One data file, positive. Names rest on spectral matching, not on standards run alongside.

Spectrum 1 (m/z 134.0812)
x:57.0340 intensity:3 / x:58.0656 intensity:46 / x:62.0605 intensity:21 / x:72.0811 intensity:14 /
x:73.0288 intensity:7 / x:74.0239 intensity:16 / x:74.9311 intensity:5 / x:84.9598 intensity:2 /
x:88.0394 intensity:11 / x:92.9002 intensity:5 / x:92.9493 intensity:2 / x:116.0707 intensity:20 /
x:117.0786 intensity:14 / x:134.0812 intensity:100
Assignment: The ion is C5H12NO3+. Retention time: 58 s.
Peak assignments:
- 134.0812 = C5H12NO3+ precursor
- 116.0707 = C5H10NO2+ loss of H2O
- 88.0394 = C3H6NO2+ loss of C2H6O
- 74.0239 = C2H4NO2+ loss of C3H8O
- 73.0288 = C3H5O2+ loss of C2H7NO
- 72.0811 = C4H10N+ loss of CH2O3
- 62.0605 = C2H8NO+ loss of C3H4O2
- 58.0656 = C3H8N+ loss of C2H4O3
- 57.0340 = C3H5O+ loss of C2H7NO2

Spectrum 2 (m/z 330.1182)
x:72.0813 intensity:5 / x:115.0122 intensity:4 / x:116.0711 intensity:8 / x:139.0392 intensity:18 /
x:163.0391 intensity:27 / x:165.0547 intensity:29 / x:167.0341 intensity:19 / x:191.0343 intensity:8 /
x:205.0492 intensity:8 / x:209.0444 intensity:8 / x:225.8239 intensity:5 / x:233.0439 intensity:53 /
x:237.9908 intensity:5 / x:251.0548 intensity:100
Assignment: Precursor ion composition C14H20NO8+; no structure assigned. Retention time: 46 s.
Peak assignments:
- 251.0548 = C12H11O6+ loss of C2H9NO2
- 233.0439 = C12H9O5+ loss of C2H11NO3
- 209.0444 = C10H9O5+
- 205.0492 = C11H9O4+
- 167.0341 = C8H7O4+
- 165.0547 = C9H9O3+
- 163.0391 = C9H7O3+
- 139.0392 = C7H7O3+
- 116.0711 = C5H10NO2+
- 72.0813 = C4H10N+

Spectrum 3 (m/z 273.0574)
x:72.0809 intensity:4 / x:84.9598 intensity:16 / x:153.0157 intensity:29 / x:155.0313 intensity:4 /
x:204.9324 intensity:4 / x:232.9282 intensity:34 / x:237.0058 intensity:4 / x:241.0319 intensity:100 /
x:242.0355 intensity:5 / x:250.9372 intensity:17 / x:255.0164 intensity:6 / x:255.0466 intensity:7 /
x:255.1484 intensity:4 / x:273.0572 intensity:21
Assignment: C9H14NaO8+; most likely C9H14O8 as [M+Na]+. No structure assigned. This ion alone may not settle the call. Retention time: 41 s.
Peak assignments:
- 273.0572 = C9H14NaO8+ precursor
- 255.0466 = C9H12NaO7+ loss of H2O
- 241.0319 = C8H10NaO7+ loss of CH4O
- 155.0313 = C5H8NaO4+
- 153.0157 = C5H6NaO4+

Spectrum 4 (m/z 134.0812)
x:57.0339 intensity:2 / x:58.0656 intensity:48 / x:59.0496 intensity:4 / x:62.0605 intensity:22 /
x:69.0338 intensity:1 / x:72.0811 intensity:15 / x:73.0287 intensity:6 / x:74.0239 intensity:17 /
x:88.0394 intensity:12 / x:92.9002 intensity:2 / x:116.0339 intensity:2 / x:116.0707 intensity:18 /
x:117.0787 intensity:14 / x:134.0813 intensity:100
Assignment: The ion is C5H12NO3+. Retention time: 38 s.
Peak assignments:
- 134.0813 = C5H12NO3+ precursor
- 116.0707 = C5H10NO2+ loss of H2O
- 88.0394 = C3H6NO2+ loss of C2H6O
- 74.0239 = C2H4NO2+ loss of C3H8O
- 73.0287 = C3H5O2+ loss of C2H7NO
- 72.0811 = C4H10N+ loss of CH2O3
- 62.0605 = C2H8NO+ loss of C3H4O2
- 59.0496 = C3H7O+ loss of C2H5NO2
- 58.0656 = C3H8N+ loss of C2H4O3
- 57.0339 = C3H5O+ loss of C2H7NO2

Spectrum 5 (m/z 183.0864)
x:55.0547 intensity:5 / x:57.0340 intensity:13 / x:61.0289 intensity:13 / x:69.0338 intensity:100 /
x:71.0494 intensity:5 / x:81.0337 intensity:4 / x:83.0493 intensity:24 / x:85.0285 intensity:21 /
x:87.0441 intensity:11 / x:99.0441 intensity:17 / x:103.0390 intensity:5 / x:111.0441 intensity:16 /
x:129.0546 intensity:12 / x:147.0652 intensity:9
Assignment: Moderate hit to Mannitol, OCC(O)C(O)C(O)C(O)CO; C6H14O6 as [M+H]+. The formula is firmer than the structure. Retention time: 19 s.
Peak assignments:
- 147.0652 = C6H11O4+ loss of 2 H2O
- 129.0546 = C6H9O3+ loss of 3 H2O
- 111.0441 = C6H7O2+ loss of H8O4
- 103.0390 = C4H7O3+ loss of C2H8O3
- 99.0441 = C5H7O2+ loss of CH8O4
- 87.0441 = C4H7O2+ loss of C2H8O4
- 85.0285 = C4H5O2+ loss of C2H10O4
- 83.0493 = C5H7O+
- 81.0337 = C5H5O+
- 71.0494 = C4H7O+
- 69.0338 = C4H5O+
- 61.0289 = C2H5O2+
- 57.0340 = C3H5O+
- 55.0547 = C4H7+

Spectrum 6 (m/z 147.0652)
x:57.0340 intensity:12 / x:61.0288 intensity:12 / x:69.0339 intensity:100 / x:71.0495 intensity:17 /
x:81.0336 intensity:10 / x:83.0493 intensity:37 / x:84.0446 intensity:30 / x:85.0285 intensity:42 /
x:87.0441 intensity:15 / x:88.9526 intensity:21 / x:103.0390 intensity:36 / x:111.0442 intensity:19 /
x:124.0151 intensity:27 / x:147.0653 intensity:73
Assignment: The ion is C6H11O4+. May be an in-source fragment. Retention time: 73 s.
Peak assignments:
- 147.0653 = C6H11O4+ precursor
- 111.0442 = C6H7O2+ loss of 2 H2O
- 103.0390 = C4H7O3+ loss of C2H4O
- 87.0441 = C4H7O2+ loss of C2H4O2
- 85.0285 = C4H5O2+ loss of C2H6O2
- 83.0493 = C5H7O+ loss of CH2O2 + H2O
- 81.0336 = C5H5O+ loss of CH6O3
- 71.0495 = C4H7O+ loss of C2H4O3
- 69.0339 = C4H5O+ loss of C2H6O3
- 61.0288 = C2H5O2+ loss of C4H6O2
- 57.0340 = C3H5O+ loss of C3H6O3

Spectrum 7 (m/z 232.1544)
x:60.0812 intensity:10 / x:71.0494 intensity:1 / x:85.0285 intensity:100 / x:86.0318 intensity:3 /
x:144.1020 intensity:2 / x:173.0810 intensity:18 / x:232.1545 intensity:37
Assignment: CAR 4:0, C11H22NO4, [M]+ (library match). Class: acylcarnitine. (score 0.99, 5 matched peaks). Retention time: 35 s.
Peak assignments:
- 232.1545 = C11H22NO4+ precursor
- 173.0810 = C8H13O4+ loss of C3H9N
- 144.1020 = C7H14NO2+ loss of C4H8O2
- 85.0285 = C4H5O2+
- 71.0494 = C4H7O+
- 60.0812 = C3H10N+

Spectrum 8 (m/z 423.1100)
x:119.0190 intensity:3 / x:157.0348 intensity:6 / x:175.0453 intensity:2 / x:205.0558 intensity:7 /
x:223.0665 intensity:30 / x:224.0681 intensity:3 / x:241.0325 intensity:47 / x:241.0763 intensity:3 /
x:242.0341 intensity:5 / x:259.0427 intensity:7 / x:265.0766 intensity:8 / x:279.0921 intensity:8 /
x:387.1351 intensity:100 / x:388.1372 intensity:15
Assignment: No annotation. Retention time: 19 s.

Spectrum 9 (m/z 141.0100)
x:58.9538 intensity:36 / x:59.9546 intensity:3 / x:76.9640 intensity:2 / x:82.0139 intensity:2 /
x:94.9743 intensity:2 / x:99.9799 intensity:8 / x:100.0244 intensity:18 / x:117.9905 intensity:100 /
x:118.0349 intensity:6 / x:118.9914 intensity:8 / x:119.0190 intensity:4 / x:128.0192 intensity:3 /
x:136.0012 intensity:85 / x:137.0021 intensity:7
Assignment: No confident match or formula. Retention time: 15 s.

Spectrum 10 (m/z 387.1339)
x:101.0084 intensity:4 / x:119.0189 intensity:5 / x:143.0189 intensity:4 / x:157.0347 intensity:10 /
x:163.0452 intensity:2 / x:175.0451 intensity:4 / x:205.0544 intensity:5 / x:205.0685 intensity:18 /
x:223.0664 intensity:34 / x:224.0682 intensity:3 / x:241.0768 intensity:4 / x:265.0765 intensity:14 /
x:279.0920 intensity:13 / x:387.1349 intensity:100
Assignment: Not annotated. Retention time: 19 s.

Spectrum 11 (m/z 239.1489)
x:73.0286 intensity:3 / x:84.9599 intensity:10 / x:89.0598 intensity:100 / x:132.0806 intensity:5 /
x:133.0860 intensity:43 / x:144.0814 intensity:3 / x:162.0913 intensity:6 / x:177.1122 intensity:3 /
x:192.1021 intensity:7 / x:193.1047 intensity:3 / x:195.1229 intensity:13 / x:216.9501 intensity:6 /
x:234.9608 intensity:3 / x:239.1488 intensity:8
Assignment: The ion is C10H23O6+. Class: Organooxygen compounds. May be an in-source fragment. Retention time: 49 s.
Peak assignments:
- 239.1488 = C10H23O6+ precursor
- 195.1229 = C8H19O5+ loss of C2H4O
- 133.0860 = C6H13O3+
- 89.0598 = C4H9O2+

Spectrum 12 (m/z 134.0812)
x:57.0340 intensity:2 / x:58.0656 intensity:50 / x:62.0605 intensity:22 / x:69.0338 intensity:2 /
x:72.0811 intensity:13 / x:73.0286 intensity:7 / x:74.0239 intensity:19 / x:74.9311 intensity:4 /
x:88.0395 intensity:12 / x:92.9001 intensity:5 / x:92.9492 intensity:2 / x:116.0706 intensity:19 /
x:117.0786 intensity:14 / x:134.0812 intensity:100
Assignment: The ion is C5H12NO3+. Retention time: 48 s.
Peak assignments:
- 134.0812 = C5H12NO3+ precursor
- 116.0706 = C5H10NO2+ loss of H2O
- 88.0395 = C3H6NO2+ loss of C2H6O
- 74.0239 = C2H4NO2+ loss of C3H8O
- 73.0286 = C3H5O2+ loss of C2H7NO
- 72.0811 = C4H10N+ loss of CH2O3
- 69.0338 = C4H5O+ loss of CH7NO2
- 62.0605 = C2H8NO+ loss of C3H4O2
- 58.0656 = C3H8N+ loss of C2H4O3
- 57.0340 = C3H5O+ loss of C2H7NO2

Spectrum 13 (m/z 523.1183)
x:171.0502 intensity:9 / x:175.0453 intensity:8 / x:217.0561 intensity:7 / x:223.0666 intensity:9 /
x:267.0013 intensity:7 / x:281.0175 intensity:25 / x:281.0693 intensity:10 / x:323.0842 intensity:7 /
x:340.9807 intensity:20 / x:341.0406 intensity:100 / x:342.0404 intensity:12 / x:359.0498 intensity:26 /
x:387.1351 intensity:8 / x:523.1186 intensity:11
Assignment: No confident match or formula. Retention time: 20 s.

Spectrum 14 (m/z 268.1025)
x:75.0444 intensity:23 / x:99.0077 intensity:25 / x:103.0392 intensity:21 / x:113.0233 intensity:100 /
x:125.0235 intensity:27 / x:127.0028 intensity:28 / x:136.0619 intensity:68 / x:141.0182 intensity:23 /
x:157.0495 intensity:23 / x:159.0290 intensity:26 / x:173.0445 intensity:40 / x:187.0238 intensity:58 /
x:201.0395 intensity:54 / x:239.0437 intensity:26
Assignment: C9H18NO8+; most likely C9H14O8 as [M+NH4]+. No structure assigned. Retention time: 44 s.
Peak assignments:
- 201.0395 = C8H9O6+ loss of CH9NO2
- 187.0238 = C7H7O6+ loss of C2H11NO2
- 173.0445 = C7H9O5+ loss of C2H9NO3
- 159.0290 = C6H7O5+
- 157.0495 = C7H9O4+
- 141.0182 = C6H5O4+
- 127.0028 = C5H3O4+
- 125.0235 = C6H5O3+
- 113.0233 = C5H5O3+
- 103.0392 = C4H7O3+
- 99.0077 = C4H3O3+
- 75.0444 = C3H7O2+

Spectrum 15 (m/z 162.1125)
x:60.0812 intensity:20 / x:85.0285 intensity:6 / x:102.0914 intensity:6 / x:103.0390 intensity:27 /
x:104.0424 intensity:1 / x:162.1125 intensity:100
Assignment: The ion is C7H16NO3+. Retention time: 15 s.
Peak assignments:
- 162.1125 = C7H16NO3+ precursor
- 103.0390 = C4H7O3+ loss of C3H9N
- 102.0914 = C5H12NO+ loss of C2H4O2
- 85.0285 = C4H5O2+ loss of C3H11NO
- 60.0812 = C3H10N+

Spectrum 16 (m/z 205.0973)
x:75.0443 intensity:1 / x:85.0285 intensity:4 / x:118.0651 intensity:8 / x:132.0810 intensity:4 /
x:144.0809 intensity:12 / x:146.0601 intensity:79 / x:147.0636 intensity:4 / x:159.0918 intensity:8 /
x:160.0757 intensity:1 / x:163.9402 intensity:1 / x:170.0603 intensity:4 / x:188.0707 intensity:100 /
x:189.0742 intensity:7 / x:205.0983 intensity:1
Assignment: [M+H]+ of Tryptophan (C11H12N2O2); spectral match. NC(Cc1c[nH]c2ccccc12)C(=O)O The isomer O=C(O)CNCc1c[nH]c2ccccc12 fits about as well. Belongs to Organoheterocyclic compounds > Indoles and derivatives. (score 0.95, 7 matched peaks). Retention time: 46 s.
Peak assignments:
- 205.0983 = C11H13N2O2+ precursor
- 188.0707 = C11H10NO2+ loss of NH3
- 170.0603 = C11H8NO+ loss of H2O + NH3
- 160.0757 = C10H10NO+ loss of CH3NO
- 159.0918 = C10H11N2+ loss of CH2O2
- 146.0601 = C9H8NO+ loss of C2H5NO
- 144.0809 = C10H10N+ loss of CH3NO2
- 132.0810 = C9H10N+ loss of C2H3NO2
- 118.0651 = C8H8N+ loss of C3H5NO2

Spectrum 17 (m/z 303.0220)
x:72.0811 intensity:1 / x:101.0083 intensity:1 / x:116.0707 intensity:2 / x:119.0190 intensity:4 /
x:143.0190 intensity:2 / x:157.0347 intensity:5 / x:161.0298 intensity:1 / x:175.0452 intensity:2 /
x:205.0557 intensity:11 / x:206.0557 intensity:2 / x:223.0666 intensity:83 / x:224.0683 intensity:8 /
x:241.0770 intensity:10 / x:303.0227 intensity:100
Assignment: No annotation. Retention time: 22 s.

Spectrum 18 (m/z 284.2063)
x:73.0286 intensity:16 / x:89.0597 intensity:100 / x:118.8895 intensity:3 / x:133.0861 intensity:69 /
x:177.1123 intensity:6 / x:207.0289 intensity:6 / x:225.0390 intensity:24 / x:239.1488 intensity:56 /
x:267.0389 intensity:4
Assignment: C12H30NO6+; most likely C12H26O6 as [M+NH4]+. No structure assigned. Class: Organooxygen compounds. Retention time: 51 s.
Peak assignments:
- 239.1488 = C10H23O6+ loss of C2H7N
- 133.0861 = C6H13O3+
- 89.0597 = C4H9O2+
- 73.0286 = C3H5O2+
Ranked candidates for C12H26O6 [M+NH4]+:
- 3,6,9,12,15-Pentaoxaheptadecan-1-ol, CCOCCOCCOCCOCCOCCO: 54%
- none of these: 46%

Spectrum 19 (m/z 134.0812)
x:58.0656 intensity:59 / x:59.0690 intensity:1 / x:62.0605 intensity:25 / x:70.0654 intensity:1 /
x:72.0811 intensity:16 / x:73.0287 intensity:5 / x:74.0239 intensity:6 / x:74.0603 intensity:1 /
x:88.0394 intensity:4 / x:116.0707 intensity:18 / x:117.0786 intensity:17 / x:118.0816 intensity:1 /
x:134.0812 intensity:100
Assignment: The ion is C5H12NO3+. Retention time: 15 s.
Peak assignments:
- 134.0812 = C5H12NO3+ precursor
- 116.0707 = C5H10NO2+ loss of H2O
- 88.0394 = C3H6NO2+ loss of C2H6O
- 74.0239 = C2H4NO2+ loss of C3H8O
- 73.0287 = C3H5O2+ loss of C2H7NO
- 72.0811 = C4H10N+ loss of CH2O3
- 62.0605 = C2H8NO+ loss of C3H4O2
- 58.0656 = C3H8N+ loss of C2H4O3

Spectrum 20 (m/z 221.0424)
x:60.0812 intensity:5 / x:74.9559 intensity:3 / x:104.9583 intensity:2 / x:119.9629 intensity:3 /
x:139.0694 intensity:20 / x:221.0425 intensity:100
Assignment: Unassigned. Retention time: 16 s.

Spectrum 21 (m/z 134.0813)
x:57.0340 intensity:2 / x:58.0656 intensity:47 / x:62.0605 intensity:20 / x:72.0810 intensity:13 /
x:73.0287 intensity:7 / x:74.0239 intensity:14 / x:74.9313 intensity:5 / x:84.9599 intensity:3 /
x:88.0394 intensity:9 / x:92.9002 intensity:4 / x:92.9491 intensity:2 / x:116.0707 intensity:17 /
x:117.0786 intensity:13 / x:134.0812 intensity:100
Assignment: The ion is C5H12NO3+. Retention time: 69 s.
Peak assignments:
- 134.0812 = C5H12NO3+ precursor
- 116.0707 = C5H10NO2+ loss of H2O
- 88.0394 = C3H6NO2+ loss of C2H6O
- 74.0239 = C2H4NO2+ loss of C3H8O
- 73.0287 = C3H5O2+ loss of C2H7NO
- 72.0810 = C4H10N+ loss of CH2O3
- 62.0605 = C2H8NO+ loss of C3H4O2
- 58.0656 = C3H8N+ loss of C2H4O3
- 57.0340 = C3H5O+ loss of C2H7NO2

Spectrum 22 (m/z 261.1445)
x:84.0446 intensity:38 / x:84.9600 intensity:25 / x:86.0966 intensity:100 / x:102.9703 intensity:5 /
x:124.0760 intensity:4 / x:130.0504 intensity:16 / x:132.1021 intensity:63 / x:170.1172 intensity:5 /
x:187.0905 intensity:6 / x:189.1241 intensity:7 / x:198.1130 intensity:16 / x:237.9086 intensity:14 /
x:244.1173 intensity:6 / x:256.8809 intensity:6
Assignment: Neutral formula C11H20N2O5 ([M+H]+); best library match gamma-Glutamylleucine, SMILES CC(C)CC(NC(=O)CCC(N)C(=O)O)C(=O)O. Regioisomers cannot be ruled out by MS2. Belongs to Carboxylic acids and derivatives. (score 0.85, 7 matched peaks). Retention time: 57 s.
Peak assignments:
- 244.1173 = C11H18NO5+ loss of NH3
- 198.1130 = C10H16NO3+ loss of CH5NO2
- 170.1172 = C9H16NO2+ loss of C2H5NO3
- 132.1021 = C6H14NO2+
- 130.0504 = C5H8NO3+
- 86.0966 = C5H12N+
- 84.0446 = C4H6NO+

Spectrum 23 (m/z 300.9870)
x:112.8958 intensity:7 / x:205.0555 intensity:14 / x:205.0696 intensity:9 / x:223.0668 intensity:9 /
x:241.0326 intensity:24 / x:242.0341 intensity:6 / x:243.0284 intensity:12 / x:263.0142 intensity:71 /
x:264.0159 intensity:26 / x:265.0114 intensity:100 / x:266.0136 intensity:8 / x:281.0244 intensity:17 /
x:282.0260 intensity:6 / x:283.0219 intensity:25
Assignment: Unknown. Retention time: 17 s.

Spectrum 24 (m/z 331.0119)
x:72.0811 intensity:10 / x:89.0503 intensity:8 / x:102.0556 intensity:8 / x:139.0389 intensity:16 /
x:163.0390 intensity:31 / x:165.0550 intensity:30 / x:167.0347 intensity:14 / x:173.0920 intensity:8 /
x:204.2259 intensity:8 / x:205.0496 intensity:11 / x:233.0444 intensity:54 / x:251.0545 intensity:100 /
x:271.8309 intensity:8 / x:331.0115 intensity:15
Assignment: C12H11O9S+; most likely C12H10O9S as [M+H]+. No structure assigned. Retention time: 72 s.
Peak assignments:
- 331.0115 = C12H11O9S+ precursor
- 251.0545 = C12H11O6+ loss of SO3
- 233.0444 = C12H9O5+ loss of H2O4S
- 205.0496 = C11H9O4+
- 167.0347 = C8H7O4+
- 165.0550 = C9H9O3+
- 163.0390 = C9H7O3+
- 139.0389 = C7H7O3+
Ranked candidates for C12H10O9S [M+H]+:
- O=S(=O)(O)Oc1cc(O)c(-c2c(O)cc(O)cc2O)c(O)c1: 41%
- O=S(=O)(O)Oc1cc(O)cc(O)c1-c1c(O)cc(O)cc1O (in silico): 8%
- none of these: 51%

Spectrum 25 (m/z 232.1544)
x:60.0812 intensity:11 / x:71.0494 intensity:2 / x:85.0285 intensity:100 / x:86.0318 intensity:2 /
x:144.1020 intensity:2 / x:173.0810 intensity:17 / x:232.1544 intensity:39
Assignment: Lipid CAR 4:0 (C11H22NO4, [M]+), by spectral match. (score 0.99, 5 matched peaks). Retention time: 45 s.
Peak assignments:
- 232.1544 = C11H22NO4+ precursor
- 173.0810 = C8H13O4+ loss of C3H9N
- 144.1020 = C7H14NO2+ loss of C4H8O2
- 85.0285 = C4H5O2+
- 71.0494 = C4H7O+
- 60.0812 = C3H10N+

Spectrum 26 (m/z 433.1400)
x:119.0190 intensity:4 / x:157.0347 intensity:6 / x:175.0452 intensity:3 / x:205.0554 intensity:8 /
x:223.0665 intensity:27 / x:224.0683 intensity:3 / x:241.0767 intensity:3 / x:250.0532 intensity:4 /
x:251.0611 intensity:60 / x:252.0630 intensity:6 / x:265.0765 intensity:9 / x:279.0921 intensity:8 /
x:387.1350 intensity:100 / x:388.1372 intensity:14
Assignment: No annotation. Retention time: 18 s.

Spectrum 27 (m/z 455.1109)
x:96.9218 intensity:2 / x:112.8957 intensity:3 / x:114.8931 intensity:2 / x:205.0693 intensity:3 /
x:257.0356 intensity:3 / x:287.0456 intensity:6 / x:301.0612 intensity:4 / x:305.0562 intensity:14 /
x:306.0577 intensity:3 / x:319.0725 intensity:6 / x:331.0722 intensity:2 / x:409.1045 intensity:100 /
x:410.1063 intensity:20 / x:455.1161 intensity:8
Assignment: No confident match or formula. Retention time: 17 s.

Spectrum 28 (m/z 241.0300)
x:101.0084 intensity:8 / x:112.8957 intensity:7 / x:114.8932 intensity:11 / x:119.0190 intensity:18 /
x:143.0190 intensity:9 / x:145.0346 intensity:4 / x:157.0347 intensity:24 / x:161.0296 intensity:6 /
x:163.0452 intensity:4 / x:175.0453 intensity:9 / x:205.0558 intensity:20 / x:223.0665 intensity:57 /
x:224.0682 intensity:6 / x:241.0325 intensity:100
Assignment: Unassigned. Retention time: 16 s.

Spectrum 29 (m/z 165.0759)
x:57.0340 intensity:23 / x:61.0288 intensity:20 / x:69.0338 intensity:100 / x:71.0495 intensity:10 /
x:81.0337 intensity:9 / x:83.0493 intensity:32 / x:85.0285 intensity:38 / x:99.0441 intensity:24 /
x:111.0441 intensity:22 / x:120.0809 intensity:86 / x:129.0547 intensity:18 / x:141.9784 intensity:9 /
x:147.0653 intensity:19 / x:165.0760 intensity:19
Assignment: Not annotated. Retention time: 37 s.

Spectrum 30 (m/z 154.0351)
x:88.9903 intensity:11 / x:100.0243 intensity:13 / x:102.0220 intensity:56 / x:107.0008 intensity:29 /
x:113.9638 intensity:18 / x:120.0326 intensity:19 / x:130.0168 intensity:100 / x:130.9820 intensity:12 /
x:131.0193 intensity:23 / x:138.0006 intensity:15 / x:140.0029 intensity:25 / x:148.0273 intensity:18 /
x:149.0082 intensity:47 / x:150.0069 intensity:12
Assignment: Unassigned. Retention time: 25 s.

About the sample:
Source given for the study: environmental samples
MS platform: Q Exactive
Preparation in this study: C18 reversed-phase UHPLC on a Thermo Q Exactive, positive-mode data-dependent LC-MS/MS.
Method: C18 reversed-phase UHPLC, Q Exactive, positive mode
Data set: EMP 500 Metabolomics
